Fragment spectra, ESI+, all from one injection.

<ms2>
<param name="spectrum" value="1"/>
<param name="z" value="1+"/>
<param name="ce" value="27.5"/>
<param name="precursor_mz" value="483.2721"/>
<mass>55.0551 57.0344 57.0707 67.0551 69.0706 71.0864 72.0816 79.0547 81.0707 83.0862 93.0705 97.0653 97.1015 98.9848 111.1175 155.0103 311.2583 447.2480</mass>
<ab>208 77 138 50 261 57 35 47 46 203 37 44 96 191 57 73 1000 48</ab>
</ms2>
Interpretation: Ion C22H44O9P+, likely [M+H]+ of C22H43O9P; structure open. Likely class: Glycerophospholipids.
Peak formulas, by exact mass: m/z 311.2583 C19H35O3+; m/z 155.0103 C3H8O5P+; m/z 111.1175 C8H15+; m/z 98.9848 H4O4P+; m/z 97.1015 C7H13+; m/z 97.0653 C6H9O+; m/z 83.0862 C6H11+; m/z 81.0707 C6H9+; m/z 79.0547 C6H7+; m/z 71.0864 C5H11+; m/z 69.0706 C5H9+; m/z 67.0551 C5H7+; m/z 57.0707 C4H9+; m/z 57.0344 C3H5O+; m/z 55.0551 C4H7+

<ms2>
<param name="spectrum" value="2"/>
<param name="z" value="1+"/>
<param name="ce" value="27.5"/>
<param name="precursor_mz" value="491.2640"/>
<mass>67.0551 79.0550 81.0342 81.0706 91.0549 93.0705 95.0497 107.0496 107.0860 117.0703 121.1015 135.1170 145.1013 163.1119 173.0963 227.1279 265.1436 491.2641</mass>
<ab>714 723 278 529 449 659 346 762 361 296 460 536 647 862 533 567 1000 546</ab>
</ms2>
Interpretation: Ion C27H39O8+; neutral C27H38O8, RDBE 9; structure open.
Peak formulas, by exact mass: m/z 491.2641 C27H39O8+ precursor; m/z 265.1436 C15H21O4+; m/z 227.1279 C12H19O4+; m/z 173.0963 C12H13O+; m/z 163.1119 C11H15O+; m/z 145.1013 C11H13+; m/z 135.1170 C10H15+; m/z 121.1015 C9H13+; m/z 117.0703 C9H9+; m/z 107.0860 C8H11+; m/z 107.0496 C7H7O+; m/z 95.0497 C6H7O+; m/z 93.0705 C7H9+; m/z 91.0549 C7H7+; m/z 81.0706 C6H9+; m/z 81.0342 C5H5O+; m/z 79.0550 C6H7+; m/z 67.0551 C5H7+

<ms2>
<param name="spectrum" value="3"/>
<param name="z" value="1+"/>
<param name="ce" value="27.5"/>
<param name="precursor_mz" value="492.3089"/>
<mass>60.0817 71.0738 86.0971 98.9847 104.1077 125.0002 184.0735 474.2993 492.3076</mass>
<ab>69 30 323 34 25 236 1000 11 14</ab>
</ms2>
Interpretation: lysophosphatidylcholine; LPC 16:2; C24H46NO7P; [M+H]+.
Peak formulas, by exact mass: m/z 492.3076 C24H47NO7P+ precursor; m/z 184.0735 C5H15NO4P+; m/z 125.0002 C2H6O4P+; m/z 86.0971 C5H12N+; m/z 60.0817 C3H10N+

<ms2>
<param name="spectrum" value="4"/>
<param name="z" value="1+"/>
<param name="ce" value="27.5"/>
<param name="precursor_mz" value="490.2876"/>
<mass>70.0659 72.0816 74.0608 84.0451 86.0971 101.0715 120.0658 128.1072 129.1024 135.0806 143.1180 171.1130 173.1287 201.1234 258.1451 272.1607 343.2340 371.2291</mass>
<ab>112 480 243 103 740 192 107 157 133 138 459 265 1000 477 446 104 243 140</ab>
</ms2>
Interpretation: Ion C21H40N5O8+, likely [M+H]+ of C21H39N5O8; structure open.
Peak formulas, by exact mass: m/z 371.2291 C17H31N4O5+; m/z 343.2340 C16H31N4O4+; m/z 272.1607 C12H22N3O4+; m/z 258.1451 C11H20N3O4+; m/z 201.1234 C9H17N2O3+; m/z 173.1287 C8H17N2O2+; m/z 171.1130 C8H15N2O2+; m/z 143.1180 C7H15N2O+; m/z 135.0806 C9H11O+; m/z 129.1024 C6H13N2O+; m/z 128.1072 C7H14NO+; m/z 120.0658 C4H10NO3+; m/z 101.0715 C4H9N2O+; m/z 86.0971 C5H12N+; m/z 84.0451 C4H6NO+; m/z 74.0608 C3H8NO+; m/z 72.0816 C4H10N+; m/z 70.0659 C4H8N+

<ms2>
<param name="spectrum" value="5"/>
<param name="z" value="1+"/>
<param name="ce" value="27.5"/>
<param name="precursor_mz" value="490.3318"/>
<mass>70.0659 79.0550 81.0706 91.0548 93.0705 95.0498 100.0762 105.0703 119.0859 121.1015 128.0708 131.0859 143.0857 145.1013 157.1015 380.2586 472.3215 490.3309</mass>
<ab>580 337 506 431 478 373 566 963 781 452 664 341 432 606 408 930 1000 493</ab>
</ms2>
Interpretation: Formula only (level 4): ion C32H44NO3+; adduct uncertain.
Peak formulas, by exact mass: m/z 490.3309 C32H44NO3+ precursor; m/z 472.3215 C32H42NO2+ loss of H2O; m/z 380.2586 C25H34NO2+; m/z 157.1015 C12H13+; m/z 145.1013 C11H13+; m/z 143.0857 C11H11+; m/z 131.0859 C10H11+; m/z 128.0708 C6H10NO2+; m/z 121.1015 C9H13+; m/z 119.0859 C9H11+; m/z 105.0703 C8H9+; m/z 100.0762 C5H10NO+; m/z 95.0498 C6H7O+; m/z 93.0705 C7H9+; m/z 91.0548 C7H7+; m/z 81.0706 C6H9+; m/z 79.0550 C6H7+; m/z 70.0659 C4H8N+

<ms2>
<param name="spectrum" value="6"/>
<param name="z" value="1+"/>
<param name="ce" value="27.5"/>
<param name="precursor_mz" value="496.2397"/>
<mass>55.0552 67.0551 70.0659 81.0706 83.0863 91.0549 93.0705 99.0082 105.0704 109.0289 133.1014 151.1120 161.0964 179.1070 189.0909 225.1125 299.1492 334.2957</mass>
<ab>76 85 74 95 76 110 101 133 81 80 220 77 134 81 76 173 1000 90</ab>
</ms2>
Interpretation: Ion C21H38NO12+, likely [M+NH4]+ of C21H34O12; structure open.
Peak formulas, by exact mass: m/z 299.1492 C15H23O6+; m/z 225.1125 C12H17O4+; m/z 189.0909 C12H13O2+; m/z 179.1070 C11H15O2+; m/z 161.0964 C11H13O+; m/z 151.1120 C10H15O+; m/z 133.1014 C10H13+; m/z 109.0289 C6H5O2+; m/z 105.0704 C8H9+; m/z 99.0082 C4H3O3+; m/z 93.0705 C7H9+; m/z 91.0549 C7H7+; m/z 83.0863 C6H11+; m/z 81.0706 C6H9+; m/z 67.0551 C5H7+; m/z 55.0552 C4H7+

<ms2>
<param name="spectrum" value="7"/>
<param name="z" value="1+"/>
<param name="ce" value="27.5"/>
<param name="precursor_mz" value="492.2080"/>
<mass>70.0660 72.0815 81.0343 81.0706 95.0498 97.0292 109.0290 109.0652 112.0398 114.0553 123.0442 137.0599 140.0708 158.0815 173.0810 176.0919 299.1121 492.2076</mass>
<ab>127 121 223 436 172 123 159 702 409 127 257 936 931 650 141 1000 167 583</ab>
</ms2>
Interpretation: Tentative composition C21H34NO12+.
Peak formulas, by exact mass: m/z 492.2076 C21H34NO12+ precursor; m/z 176.0919 C7H14NO4+; m/z 173.0810 C8H13O4+; m/z 158.0815 C7H12NO3+; m/z 140.0708 C7H10NO2+; m/z 137.0599 C8H9O2+; m/z 123.0442 C7H7O2+; m/z 114.0553 C5H8NO2+; m/z 112.0398 C5H6NO2+; m/z 109.0652 C7H9O+; m/z 109.0290 C6H5O2+; m/z 97.0292 C5H5O2+; m/z 95.0498 C6H7O+; m/z 81.0706 C6H9+; m/z 81.0343 C5H5O+; m/z 72.0815 C4H10N+; m/z 70.0660 C4H8N+

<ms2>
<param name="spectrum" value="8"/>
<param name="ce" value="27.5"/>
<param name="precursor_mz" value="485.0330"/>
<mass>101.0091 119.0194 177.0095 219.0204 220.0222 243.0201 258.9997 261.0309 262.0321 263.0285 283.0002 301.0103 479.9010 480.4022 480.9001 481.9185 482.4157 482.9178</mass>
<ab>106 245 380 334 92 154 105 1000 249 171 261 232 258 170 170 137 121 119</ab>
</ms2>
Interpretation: Not annotated.

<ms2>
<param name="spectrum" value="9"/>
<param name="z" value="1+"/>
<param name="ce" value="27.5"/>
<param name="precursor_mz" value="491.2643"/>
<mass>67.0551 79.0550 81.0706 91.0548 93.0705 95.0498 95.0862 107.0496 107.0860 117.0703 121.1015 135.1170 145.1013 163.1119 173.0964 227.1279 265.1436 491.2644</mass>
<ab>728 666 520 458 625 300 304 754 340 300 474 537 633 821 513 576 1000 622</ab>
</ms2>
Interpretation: Formula only (level 4): ion C27H39O8+; adduct uncertain.
Peak formulas, by exact mass: m/z 491.2644 C27H39O8+ precursor; m/z 265.1436 C15H21O4+; m/z 227.1279 C12H19O4+; m/z 173.0964 C12H13O+; m/z 163.1119 C11H15O+; m/z 145.1013 C11H13+; m/z 135.1170 C10H15+; m/z 121.1015 C9H13+; m/z 117.0703 C9H9+; m/z 107.0860 C8H11+; m/z 107.0496 C7H7O+; m/z 95.0862 C7H11+; m/z 95.0498 C6H7O+; m/z 93.0705 C7H9+; m/z 91.0548 C7H7+; m/z 81.0706 C6H9+; m/z 79.0550 C6H7+; m/z 67.0551 C5H7+

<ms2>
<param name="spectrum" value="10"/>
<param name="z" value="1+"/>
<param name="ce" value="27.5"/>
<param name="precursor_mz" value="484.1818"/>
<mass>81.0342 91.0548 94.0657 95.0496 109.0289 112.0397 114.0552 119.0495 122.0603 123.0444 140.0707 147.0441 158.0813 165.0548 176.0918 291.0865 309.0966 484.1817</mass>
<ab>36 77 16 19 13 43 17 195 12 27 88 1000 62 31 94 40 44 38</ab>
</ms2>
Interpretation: Tentative composition C22H30NO11+.
Peak formulas, by exact mass: m/z 484.1817 C22H30NO11+ precursor; m/z 291.0865 C15H15O6+; m/z 176.0918 C7H14NO4+; m/z 158.0813 C7H12NO3+; m/z 147.0441 C9H7O2+; m/z 140.0707 C7H10NO2+; m/z 119.0495 C8H7O+; m/z 112.0397 C5H6NO2+; m/z 91.0548 C7H7+

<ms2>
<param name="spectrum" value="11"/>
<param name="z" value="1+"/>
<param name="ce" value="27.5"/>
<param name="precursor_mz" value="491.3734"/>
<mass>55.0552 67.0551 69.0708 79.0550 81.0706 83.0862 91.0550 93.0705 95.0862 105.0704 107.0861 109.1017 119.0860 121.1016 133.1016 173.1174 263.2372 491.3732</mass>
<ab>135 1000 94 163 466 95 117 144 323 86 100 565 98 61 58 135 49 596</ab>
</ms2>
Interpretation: Ion formula C30H51O5+; adduct and structure open.
Peak formulas, by exact mass: m/z 491.3732 C30H51O5+ precursor; m/z 263.2372 C18H31O+; m/z 173.1174 C9H17O3+; m/z 133.1016 C10H13+; m/z 121.1016 C9H13+; m/z 119.0860 C9H11+; m/z 109.1017 C8H13+; m/z 107.0861 C8H11+; m/z 105.0704 C8H9+; m/z 95.0862 C7H11+; m/z 93.0705 C7H9+; m/z 91.0550 C7H7+; m/z 83.0862 C6H11+; m/z 81.0706 C6H9+; m/z 79.0550 C6H7+; m/z 69.0708 C5H9+; m/z 67.0551 C5H7+; m/z 55.0552 C4H7+

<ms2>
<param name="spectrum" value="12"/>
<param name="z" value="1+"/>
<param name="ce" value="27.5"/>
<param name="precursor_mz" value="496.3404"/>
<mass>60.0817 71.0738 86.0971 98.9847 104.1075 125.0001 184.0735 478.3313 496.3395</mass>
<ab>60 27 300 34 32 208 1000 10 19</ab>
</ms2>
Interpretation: lysophosphatidylcholine; LPC 16:0; C24H50NO7P; [M+H]+.
Peak formulas, by exact mass: m/z 496.3395 C24H51NO7P+ precursor; m/z 184.0735 C5H15NO4P+; m/z 125.0001 C2H6O4P+; m/z 86.0971 C5H12N+; m/z 60.0817 C3H10N+

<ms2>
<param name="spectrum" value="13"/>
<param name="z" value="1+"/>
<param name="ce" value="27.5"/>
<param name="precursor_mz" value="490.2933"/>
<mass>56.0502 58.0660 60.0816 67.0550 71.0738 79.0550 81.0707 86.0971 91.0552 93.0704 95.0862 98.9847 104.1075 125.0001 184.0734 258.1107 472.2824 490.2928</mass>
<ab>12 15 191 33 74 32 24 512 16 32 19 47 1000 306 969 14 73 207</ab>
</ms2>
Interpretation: Lipid: LPC 16:3 (C24H44NO7P, [M+H]+). Double-bond position and branching are not determined.
Peak formulas, by exact mass: m/z 490.2928 C24H45NO7P+ precursor; m/z 472.2824 C24H43NO6P+ loss of H2O; m/z 184.0734 C5H15NO4P+; m/z 125.0001 C2H6O4P+; m/z 104.1075 C5H14NO+; m/z 98.9847 H4O4P+; m/z 86.0971 C5H12N+; m/z 60.0816 C3H10N+

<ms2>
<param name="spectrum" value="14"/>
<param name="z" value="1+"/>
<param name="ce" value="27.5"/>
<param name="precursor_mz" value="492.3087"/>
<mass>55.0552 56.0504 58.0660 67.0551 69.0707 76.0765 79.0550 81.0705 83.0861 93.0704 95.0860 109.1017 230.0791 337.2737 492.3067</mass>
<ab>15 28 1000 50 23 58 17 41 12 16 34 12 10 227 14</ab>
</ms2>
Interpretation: Ion C24H47NO7P+, likely [M+H]+ of C24H46NO7P; structure open.
Structure candidates for C24H46NO7P [M+H]+, most likely first: CCCCCC=CCC=CCCCCCCCC(=O)OCC(O)COP(=O)(O)OCCNC (in silico), p=16%; CCCCCC=CCC=CCCCCCCCC(=O)OC(CO)COP(=O)(O)OCCNC (in silico), p=6%; other, p=78%
Peak formulas, by exact mass: m/z 492.3067 C24H47NO7P+ precursor; m/z 337.2737 C21H37O3+; m/z 81.0705 C6H9+; m/z 76.0765 C3H10NO+; m/z 67.0551 C5H7+; m/z 58.0660 C3H8N+

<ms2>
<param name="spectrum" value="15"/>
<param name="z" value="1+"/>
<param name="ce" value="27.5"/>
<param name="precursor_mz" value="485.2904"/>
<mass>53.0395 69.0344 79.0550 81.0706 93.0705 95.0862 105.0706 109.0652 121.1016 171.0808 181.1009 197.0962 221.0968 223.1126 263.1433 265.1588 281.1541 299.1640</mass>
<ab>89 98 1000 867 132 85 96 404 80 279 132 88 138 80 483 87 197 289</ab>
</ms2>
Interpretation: Ion C29H41O6+, likely [M+H]+ of C29H40O6; structure open.
Peak formulas, by exact mass: m/z 281.1541 C19H21O2+; m/z 265.1588 C19H21O+; m/z 263.1433 C19H19O+; m/z 223.1126 C16H15O+; m/z 221.0968 C16H13O+; m/z 197.0962 C14H13O+; m/z 181.1009 C14H13+; m/z 171.0808 C12H11O+; m/z 121.1016 C9H13+; m/z 109.0652 C7H9O+; m/z 105.0706 C8H9+; m/z 95.0862 C7H11+; m/z 93.0705 C7H9+; m/z 81.0706 C6H9+; m/z 79.0550 C6H7+; m/z 69.0344 C4H5O+; m/z 53.0395 C4H5+

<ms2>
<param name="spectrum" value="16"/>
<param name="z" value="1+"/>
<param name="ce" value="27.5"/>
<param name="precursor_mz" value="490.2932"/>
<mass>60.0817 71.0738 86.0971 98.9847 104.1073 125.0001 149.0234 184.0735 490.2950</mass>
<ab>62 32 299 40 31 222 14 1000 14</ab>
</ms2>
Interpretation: Fragments are those of a lysophosphatidylcholine. Mass fits LPC 16:3, C24H44NO7P, as [M+H]+.
Peak formulas, by exact mass: m/z 490.2950 C24H45NO7P+ precursor; m/z 184.0735 C5H15NO4P+; m/z 125.0001 C2H6O4P+; m/z 98.9847 H4O4P+; m/z 86.0971 C5H12N+; m/z 60.0817 C3H10N+

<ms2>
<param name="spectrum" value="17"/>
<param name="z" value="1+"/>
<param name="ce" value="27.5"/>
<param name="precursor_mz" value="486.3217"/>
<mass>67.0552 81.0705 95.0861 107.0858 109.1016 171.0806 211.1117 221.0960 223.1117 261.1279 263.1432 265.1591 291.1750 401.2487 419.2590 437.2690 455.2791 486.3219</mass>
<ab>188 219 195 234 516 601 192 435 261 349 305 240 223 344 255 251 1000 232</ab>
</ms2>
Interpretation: Tentative composition C29H44NO5+.
Peak formulas, by exact mass: m/z 486.3219 C29H44NO5+ precursor; m/z 455.2791 C28H39O5+ loss of CH5N; m/z 437.2690 C28H37O4+ loss of CH7NO; m/z 419.2590 C28H35O3+ loss of CH9NO2; m/z 401.2487 C28H33O2+ loss of CH11NO3; m/z 265.1591 C19H21O+; m/z 263.1432 C19H19O+; m/z 261.1279 C19H17O+; m/z 223.1117 C16H15O+; m/z 221.0960 C16H13O+; m/z 211.1117 C15H15O+; m/z 171.0806 C12H11O+; m/z 109.1016 C8H13+; m/z 107.0858 C8H11+; m/z 95.0861 C7H11+; m/z 81.0705 C6H9+; m/z 67.0552 C5H7+

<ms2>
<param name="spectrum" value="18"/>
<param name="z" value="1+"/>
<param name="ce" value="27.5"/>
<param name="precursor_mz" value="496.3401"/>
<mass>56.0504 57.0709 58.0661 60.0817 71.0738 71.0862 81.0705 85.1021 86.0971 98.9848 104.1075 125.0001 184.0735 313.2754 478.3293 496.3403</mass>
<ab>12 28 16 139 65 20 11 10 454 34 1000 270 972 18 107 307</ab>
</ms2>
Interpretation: lysophosphatidylcholine; LPC 16:0; C24H50NO7P; [M+H]+.
Peak formulas, by exact mass: m/z 496.3403 C24H51NO7P+ precursor; m/z 478.3293 C24H49NO6P+ loss of H2O; m/z 184.0735 C5H15NO4P+; m/z 125.0001 C2H6O4P+; m/z 104.1075 C5H14NO+; m/z 86.0971 C5H12N+; m/z 60.0817 C3H10N+

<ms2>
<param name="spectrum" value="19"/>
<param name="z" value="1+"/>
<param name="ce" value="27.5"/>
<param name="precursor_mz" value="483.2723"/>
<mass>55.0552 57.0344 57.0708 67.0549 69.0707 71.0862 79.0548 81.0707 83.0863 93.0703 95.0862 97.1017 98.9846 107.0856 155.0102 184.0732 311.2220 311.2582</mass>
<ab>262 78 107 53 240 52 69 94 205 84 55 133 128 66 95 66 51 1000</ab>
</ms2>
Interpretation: Ion C22H44O9P+, likely [M+H]+ of C22H43O9P; structure open. Likely class: Glycerophospholipids.
Peak formulas, by exact mass: m/z 311.2582 C19H35O3+; m/z 311.2220 C18H31O4+; m/z 155.0102 C3H8O5P+; m/z 107.0856 C8H11+; m/z 98.9846 H4O4P+; m/z 97.1017 C7H13+; m/z 95.0862 C7H11+; m/z 93.0703 C7H9+; m/z 83.0863 C6H11+; m/z 81.0707 C6H9+; m/z 79.0548 C6H7+; m/z 71.0862 C5H11+; m/z 69.0707 C5H9+; m/z 67.0549 C5H7+; m/z 57.0708 C4H9+; m/z 57.0344 C3H5O+; m/z 55.0552 C4H7+

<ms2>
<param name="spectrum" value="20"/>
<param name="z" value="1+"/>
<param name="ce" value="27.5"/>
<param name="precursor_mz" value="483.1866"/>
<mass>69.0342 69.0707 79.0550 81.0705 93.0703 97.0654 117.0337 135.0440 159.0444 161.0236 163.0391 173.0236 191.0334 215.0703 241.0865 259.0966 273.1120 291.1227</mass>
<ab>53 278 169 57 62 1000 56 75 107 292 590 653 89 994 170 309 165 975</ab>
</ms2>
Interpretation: Ion C23H31O11+, likely [M+H]+ of C23H30O11; structure open.
Peak formulas, by exact mass: m/z 291.1227 C16H19O5+; m/z 273.1120 C16H17O4+; m/z 259.0966 C15H15O4+; m/z 241.0865 C15H13O3+; m/z 215.0703 C13H11O3+; m/z 163.0391 C9H7O3+; m/z 161.0236 C9H5O3+; m/z 159.0444 C10H7O2+; m/z 135.0440 C8H7O2+; m/z 117.0337 C8H5O+; m/z 97.0654 C6H9O+; m/z 93.0703 C7H9+; m/z 81.0705 C6H9+; m/z 79.0550 C6H7+; m/z 69.0707 C5H9+; m/z 69.0342 C4H5O+

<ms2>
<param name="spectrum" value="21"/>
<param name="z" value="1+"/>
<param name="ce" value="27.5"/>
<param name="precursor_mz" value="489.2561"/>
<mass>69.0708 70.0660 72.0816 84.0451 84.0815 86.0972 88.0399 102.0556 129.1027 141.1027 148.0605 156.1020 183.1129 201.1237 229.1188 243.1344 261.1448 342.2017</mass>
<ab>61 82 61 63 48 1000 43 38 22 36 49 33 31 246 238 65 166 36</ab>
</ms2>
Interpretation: Ion C21H37N4O9+, likely [M+H]+ of C21H36N4O9; structure open. Likely class: Polypeptides.
Peak formulas, by exact mass: m/z 261.1448 C11H21N2O5+; m/z 243.1344 C11H19N2O4+; m/z 229.1188 C10H17N2O4+; m/z 201.1237 C9H17N2O3+; m/z 148.0605 C5H10NO4+; m/z 88.0399 C3H6NO2+; m/z 86.0972 C5H12N+; m/z 84.0815 C5H10N+; m/z 84.0451 C4H6NO+; m/z 72.0816 C4H10N+; m/z 70.0660 C4H8N+; m/z 69.0708 C5H9+

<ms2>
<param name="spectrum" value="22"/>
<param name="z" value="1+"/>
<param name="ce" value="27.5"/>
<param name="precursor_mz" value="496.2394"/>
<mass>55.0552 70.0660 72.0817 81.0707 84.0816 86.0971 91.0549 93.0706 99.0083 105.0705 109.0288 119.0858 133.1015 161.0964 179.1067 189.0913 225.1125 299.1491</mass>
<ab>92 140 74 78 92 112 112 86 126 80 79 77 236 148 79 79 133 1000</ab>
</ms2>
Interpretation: Ion C21H38NO12+, likely [M+NH4]+ of C21H34O12; structure open.
Peak formulas, by exact mass: m/z 299.1491 C15H23O6+; m/z 225.1125 C12H17O4+; m/z 189.0913 C12H13O2+; m/z 179.1067 C11H15O2+; m/z 161.0964 C11H13O+; m/z 133.1015 C10H13+; m/z 119.0858 C9H11+; m/z 109.0288 C6H5O2+; m/z 105.0705 C8H9+; m/z 99.0083 C4H3O3+; m/z 93.0706 C7H9+; m/z 91.0549 C7H7+; m/z 81.0707 C6H9+; m/z 55.0552 C4H7+

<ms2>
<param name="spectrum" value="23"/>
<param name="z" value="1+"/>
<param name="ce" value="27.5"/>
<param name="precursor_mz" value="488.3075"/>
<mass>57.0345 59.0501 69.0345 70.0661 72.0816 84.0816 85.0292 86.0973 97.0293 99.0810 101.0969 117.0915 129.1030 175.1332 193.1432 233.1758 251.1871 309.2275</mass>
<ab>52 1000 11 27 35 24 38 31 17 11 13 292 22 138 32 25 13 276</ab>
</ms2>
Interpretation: Ion C21H46NO11+, likely [M+NH4]+ of C21H42O11; structure open.
Peak formulas, by exact mass: m/z 309.2275 C15H33O6+; m/z 175.1332 C9H19O3+; m/z 117.0915 C6H13O2+; m/z 59.0501 C3H7O+; m/z 57.0345 C3H5O+

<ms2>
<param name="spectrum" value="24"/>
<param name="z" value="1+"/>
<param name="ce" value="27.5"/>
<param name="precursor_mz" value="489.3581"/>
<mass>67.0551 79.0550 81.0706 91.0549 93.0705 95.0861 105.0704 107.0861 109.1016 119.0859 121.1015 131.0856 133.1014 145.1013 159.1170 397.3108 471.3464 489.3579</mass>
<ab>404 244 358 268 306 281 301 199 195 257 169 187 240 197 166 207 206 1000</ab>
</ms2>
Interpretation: Ion formula C30H49O5+; adduct and structure open.
Peak formulas, by exact mass: m/z 489.3579 C30H49O5+ precursor; m/z 397.3108 C27H41O2+ loss of C3H8O3; m/z 159.1170 C12H15+; m/z 145.1013 C11H13+; m/z 133.1014 C10H13+; m/z 131.0856 C10H11+; m/z 121.1015 C9H13+; m/z 119.0859 C9H11+; m/z 109.1016 C8H13+; m/z 107.0861 C8H11+; m/z 105.0704 C8H9+; m/z 95.0861 C7H11+; m/z 93.0705 C7H9+; m/z 91.0549 C7H7+; m/z 81.0706 C6H9+; m/z 79.0550 C6H7+; m/z 67.0551 C5H7+

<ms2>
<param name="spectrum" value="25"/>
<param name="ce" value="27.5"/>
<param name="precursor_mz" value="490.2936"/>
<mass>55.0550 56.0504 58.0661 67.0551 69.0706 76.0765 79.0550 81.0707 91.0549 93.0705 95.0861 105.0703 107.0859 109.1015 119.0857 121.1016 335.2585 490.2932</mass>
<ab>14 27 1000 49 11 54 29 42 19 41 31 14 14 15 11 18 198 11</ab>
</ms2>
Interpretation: Not annotated.

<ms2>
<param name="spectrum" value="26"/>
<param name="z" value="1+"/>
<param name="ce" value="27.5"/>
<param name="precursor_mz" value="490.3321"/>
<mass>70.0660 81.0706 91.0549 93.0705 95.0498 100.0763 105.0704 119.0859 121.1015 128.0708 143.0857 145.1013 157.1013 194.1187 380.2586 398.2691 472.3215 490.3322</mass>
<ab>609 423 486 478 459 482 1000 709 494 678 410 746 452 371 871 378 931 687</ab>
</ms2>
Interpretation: Precursor ion composition C32H44NO3+; no structure assigned.
Peak formulas, by exact mass: m/z 490.3322 C32H44NO3+ precursor; m/z 472.3215 C32H42NO2+ loss of H2O; m/z 398.2691 C25H36NO3+ loss of C7H8; m/z 380.2586 C25H34NO2+; m/z 194.1187 C11H16NO2+; m/z 157.1013 C12H13+; m/z 145.1013 C11H13+; m/z 143.0857 C11H11+; m/z 128.0708 C6H10NO2+; m/z 121.1015 C9H13+; m/z 119.0859 C9H11+; m/z 105.0704 C8H9+; m/z 100.0763 C5H10NO+; m/z 95.0498 C6H7O+; m/z 93.0705 C7H9+; m/z 91.0549 C7H7+; m/z 81.0706 C6H9+; m/z 70.0660 C4H8N+

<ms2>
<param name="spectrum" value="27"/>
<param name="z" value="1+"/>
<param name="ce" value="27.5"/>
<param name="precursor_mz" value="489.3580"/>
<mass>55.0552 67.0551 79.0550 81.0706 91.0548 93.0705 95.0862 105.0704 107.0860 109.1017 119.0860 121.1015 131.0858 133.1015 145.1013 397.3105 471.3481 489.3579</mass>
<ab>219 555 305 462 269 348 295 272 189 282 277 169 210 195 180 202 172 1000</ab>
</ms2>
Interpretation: Ion formula C30H49O5+; adduct and structure open.
Peak formulas, by exact mass: m/z 489.3579 C30H49O5+ precursor; m/z 471.3481 C30H47O4+ loss of H2O; m/z 397.3105 C27H41O2+ loss of C3H8O3; m/z 145.1013 C11H13+; m/z 133.1015 C10H13+; m/z 131.0858 C10H11+; m/z 121.1015 C9H13+; m/z 119.0860 C9H11+; m/z 109.1017 C8H13+; m/z 107.0860 C8H11+; m/z 105.0704 C8H9+; m/z 95.0862 C7H11+; m/z 93.0705 C7H9+; m/z 91.0548 C7H7+; m/z 81.0706 C6H9+; m/z 79.0550 C6H7+; m/z 67.0551 C5H7+; m/z 55.0552 C4H7+

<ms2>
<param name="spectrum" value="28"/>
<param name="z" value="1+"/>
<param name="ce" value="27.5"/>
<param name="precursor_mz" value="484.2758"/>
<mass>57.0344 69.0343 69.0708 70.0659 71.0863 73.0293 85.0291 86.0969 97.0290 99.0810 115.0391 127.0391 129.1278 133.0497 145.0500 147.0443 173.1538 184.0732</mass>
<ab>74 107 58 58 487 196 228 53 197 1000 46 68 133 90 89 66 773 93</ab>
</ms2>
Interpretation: Ion C21H42NO11+, likely [M+NH4]+ of C21H38O11; structure open. Likely class: Fatty Acyls.
Peak formulas, by exact mass: m/z 173.1538 C10H21O2+; m/z 147.0443 C9H7O2+; m/z 145.0500 C6H9O4+; m/z 133.0497 C5H9O4+; m/z 129.1278 C8H17O+; m/z 127.0391 C6H7O3+; m/z 115.0391 C5H7O3+; m/z 99.0810 C6H11O+; m/z 97.0290 C5H5O2+; m/z 85.0291 C4H5O2+; m/z 73.0293 C3H5O2+; m/z 71.0863 C5H11+; m/z 69.0708 C5H9+; m/z 69.0343 C4H5O+; m/z 57.0344 C3H5O+

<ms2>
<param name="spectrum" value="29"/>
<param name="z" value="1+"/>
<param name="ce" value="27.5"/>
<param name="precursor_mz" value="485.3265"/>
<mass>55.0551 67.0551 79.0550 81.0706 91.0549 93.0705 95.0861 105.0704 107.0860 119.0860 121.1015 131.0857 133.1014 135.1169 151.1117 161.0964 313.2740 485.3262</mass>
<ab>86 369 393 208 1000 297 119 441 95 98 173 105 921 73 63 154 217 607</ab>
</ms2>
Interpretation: Ion formula C30H45O5+; adduct and structure open.
Peak formulas, by exact mass: m/z 485.3262 C30H45O5+ precursor; m/z 313.2740 C19H37O3+; m/z 161.0964 C11H13O+; m/z 151.1117 C10H15O+; m/z 135.1169 C10H15+; m/z 133.1014 C10H13+; m/z 131.0857 C10H11+; m/z 121.1015 C9H13+; m/z 119.0860 C9H11+; m/z 107.0860 C8H11+; m/z 105.0704 C8H9+; m/z 95.0861 C7H11+; m/z 93.0705 C7H9+; m/z 91.0549 C7H7+; m/z 81.0706 C6H9+; m/z 79.0550 C6H7+; m/z 67.0551 C5H7+; m/z 55.0551 C4H7+

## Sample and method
Source given for the study: Lycium chinense
Mass spectrometer: Q Exactive
Project: Reference metabolome of Lycium chinense, several tissues, redundant spectra removed
